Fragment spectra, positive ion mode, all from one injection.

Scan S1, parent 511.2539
511.254 100 precursor
217.086 98 C13H13O3+
313.180 62 C20H25O3+
177.055 37 C10H9O3+
229.086 28 C14H13O3+
331.190 22 C20H27O4+
85.029 17 C4H5O2+
243.102 16 C15H15O3+
189.055 13 C11H9O3+
69.034 12 C4H5O+
121.101 11 C9H13+
203.070 11 C12H11O3+
215.107 10 C14H15O2+
231.102 10 C14H15O3+
245.117 10 C15H17O3+
191.070 10 C11H11O3+
493.243 9 C26H37O9+ loss of H2O
55.055 8 C4H7+
201.091 8 C13H13O2+
189.091 8 C12H13O2+
97.029 7 C5H5O2+
161.060 7 C10H9O2+
83.086 7 C6H11+
271.169 6 C18H23O2+
143.086 6 C11H11+
163.075 6 C10H11O2+
95.086 6 C7H11+
203.107 6 C13H15O2+
227.107 5 C15H15O2+
295.169 5
165.055 5 C9H9O3+
213.091 5 C14H13O2+
175.075 5 C11H11O2+
197.097 4 C14H13O+
195.065 4 C10H11O4+
128.062 4
Interpretation: Composition C26H39O10+; not identified further. CE 27.5.

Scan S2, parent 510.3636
57.071 100 C4H9+
239.237 82 C16H31O+
71.086 69 C5H11+
401.289 66 C22H41O6+
95.086 52 C7H11+
85.102 47 C6H13+
81.070 44 C6H9+
383.278 39
313.273 37 C19H37O3+
85.029 29 C4H5O2+
127.039 29 C6H7O3+
109.101 28 C8H13+
83.086 27 C6H11+
104.107 26
67.055 26 C5H7+
124.039 24
184.073 23 C9H12O4+•
97.102 21 C7H13+
69.071 21 C5H9+
145.049 19 C6H9O4+
105.070 17 C8H9+
97.029 17 C5H5O2+
86.097 14
55.055 13 C4H7+
81.034 11 C5H5O+
123.117 10 C9H15+
69.034 9 C4H5O+
109.029 9 C6H5O2+
99.045 7 C5H7O2+
331.282 6
341.267 6
137.132 6 C10H17+
95.049 5 C6H7O+
89.060 5 C4H9O2+
235.059 5
121.101 5 C9H13+
Interpretation: Composition C25H52NO9+; not identified further. CE 27.5.

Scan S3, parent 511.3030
511.303 100 precursor
451.282 77 C27H40NaO4+ loss of C2H4O2
391.260 10 C25H36NaO2+
105.070 7 C8H9+
81.071 5 C6H9+
93.070 5 C7H9+
150.065 4
452.284 4
91.055 3 C7H7+
Interpretation: Likely formula C29H44O6 ([M+Na]+, ion C29H44NaO6+). CE 27.5.

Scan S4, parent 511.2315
105.034 100 C7H5O+
95.050 17 C6H7O+
389.195 14 C22H29O6+
173.132 12 C13H17+
111.044 9 C6H7O2+
131.086 8 C10H11+
329.174 7 C20H25O4+
69.034 7 C4H5O+
119.086 7 C9H11+
145.101 7 C11H13+
83.050 6 C5H7O+
133.101 6 C10H13+
511.235 6 precursor
105.070 5 C8H9+
91.055 5 C7H7+
316.198 4
Interpretation: The ion is best explained as C29H35O8+. CE 27.5.

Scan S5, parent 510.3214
124.039 100 C6H6NO2+
105.070 16 C8H9+
81.070 13 C6H9+
119.086 13 C9H11+
93.070 11 C7H9+
95.050 10 C6H7O+
91.055 9 C7H7+
95.086 9 C7H11+
145.101 9 C11H13+
107.086 9 C8H11+
133.101 8 C10H13+
159.117 8 C12H15+
131.086 8 C10H11+
79.055 7 C6H7+
83.050 7 C5H7O+
67.055 6 C5H7+
121.101 6 C9H13+
147.117 5 C11H15+
117.070 5 C9H9+
157.101 5 C12H13+
80.050 4 C5H6N+
105.034 4 C7H5O+
143.085 4 C11H11+
173.132 4 C13H17+
Interpretation: Best ion formula, uncertain: C31H44NO5+. CE 27.5.

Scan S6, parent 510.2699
373.201 100 C22H29O5+
313.180 90 C20H25O3+
187.148 34 C14H19+
145.101 25 C11H13+
295.170 20
237.076 19 C12H13O5+
119.086 19 C9H11+
211.148 19 C16H19+
171.117 17 C13H15+
510.268 17 precursor
215.143 16 C15H19O+
185.133 13 C14H17+
183.117 12 C14H15+
229.158 12
157.101 12 C12H13+
169.101 12 C13H13+
235.148 12 C18H19+
149.024 12 C8H5O3+
173.133 11 C13H17+
159.117 10 C12H15+
131.049 10 C9H7O+
193.049 10 C10H9O4+
105.070 10 C8H9+
173.096 10 C12H13O+
197.133 9 C15H17+
143.086 8 C11H11+
81.034 8 C5H5O+
133.101 8 C10H13+
131.086 8 C10H11+
207.117 8 C16H15+
331.189 8
95.086 8 C7H11+
147.117 8 C11H15+
170.109 7
91.055 7 C7H7+
93.070 7 C7H9+
Interpretation: Likely formula C26H36O9 ([M+NH4]+, ion C26H40NO9+). CE 27.5.

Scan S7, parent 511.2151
511.215 100 precursor
467.225 52 C22H36NaO9+ loss of CO2
138.055 11
425.214 9 C20H34NaO8+ loss of C3H2O3
124.040 7
263.162 5 C14H24NaO3+
Interpretation: Likely formula C23H36O11 ([M+Na]+, ion C23H36NaO11+). CE 27.5.

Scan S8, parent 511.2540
511.254 100 precursor
217.086 79 C13H13O3+
313.180 51 C20H25O3+
177.055 31 C10H9O3+
331.190 23 C20H27O4+
229.086 21 C14H13O3+
112.040 17
85.029 15 C4H5O2+
189.055 13 C11H9O3+
243.101 12 C15H15O3+
231.102 11 C14H15O3+
96.045 11
69.034 10 C4H5O+
191.071 9 C11H11O3+
131.049 9 C9H7O+
203.070 9 C12H11O3+
215.107 8 C14H15O2+
121.101 8 C9H13+
245.117 8 C15H17O3+
189.091 8 C12H13O2+
97.029 7 C5H5O2+
493.243 7 C26H37O9+ loss of H2O
109.029 6 C6H5O2+
201.091 6 C13H13O2+
271.170 6 C18H23O2+
55.055 6 C4H7+
103.055 5 C8H7+
161.060 5 C10H9O2+
83.086 5 C6H11+
210.087 5
143.086 5 C11H11+
70.066 5
163.076 5 C10H11O2+
213.091 5 C14H13O2+
295.169 5
197.097 4 C14H13O+
Interpretation: Composition C26H39O10+; not identified further. Class: Prenol lipids. CE 27.5.

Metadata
Organism listed for the study: Scutellaria barbata
Acquired on: Q Exactive
Data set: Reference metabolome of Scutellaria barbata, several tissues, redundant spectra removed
